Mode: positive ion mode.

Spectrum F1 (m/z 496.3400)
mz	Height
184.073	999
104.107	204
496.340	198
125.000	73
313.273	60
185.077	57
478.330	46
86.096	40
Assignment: Level 3: LPC 16:0 | C24H50NO7P | [M+H]+. Branching and the place of the chain on the backbone are not determined. It comes off at 421 s.
Assigned peaks: 496.340 = precursor; 478.330 = C24H49NO6P+; 313.273 = C19H37O3+; 184.073 = C5H15NO4P+; 125.000 = C2H6O4P+; 104.107 = C5H14NO+; 86.096 = C5H12N+

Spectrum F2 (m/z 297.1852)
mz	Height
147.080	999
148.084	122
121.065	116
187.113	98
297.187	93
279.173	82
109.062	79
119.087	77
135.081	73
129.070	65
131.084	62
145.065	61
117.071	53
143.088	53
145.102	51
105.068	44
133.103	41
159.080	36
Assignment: Ion formula C20H25O2+; adduct and structure open. Confidence 1.00. It comes off at 422 s.
Assigned peaks: 297.187 = precursor; 279.173 = C20H23O+; 147.080 = C10H11O+; 145.065 = C10H9O+; 129.070 = C10H9+; 121.065 = C8H9O+
Chance of each structure for C20H24O2 [M+H]+: Exemestane, C=C1CC2C(CCC3(C)C(=O)CCC23)C2(C)C=CC(=O)C=C12 0.10; C=C1C(=O)C=CC2(C)C1CCC13CC(C)(CCC12)C(=O)C3=C 0.04; something else 0.86

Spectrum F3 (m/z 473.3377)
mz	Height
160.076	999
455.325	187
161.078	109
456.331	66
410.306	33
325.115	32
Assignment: Ion C28H45N2O4+, likely [M+H]+ of C28H44N2O4; structure open. Likely class: Indoles and derivatives. Confidence 0.99. It comes off at 423 s.
Assigned peaks: 455.325 = C28H43N2O3+; 160.076 = C10H10NO+
Chance of each structure for C28H44N2O4 [M+H]+: O=C(O)CCCCCCCCCCCCCCCCC(=O)NCCc1c[nH]c2ccc(O)cc12 (in silico) 0.19; something else 0.81

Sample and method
Source given for the study: food metagenome
Instrument: maXis
Material: Copper Moon Kenyan coffee beans raw
Extract: ethanol
Method: dilution 1x
Study: GFOP - Food - Plate16 fruit/veg
Repository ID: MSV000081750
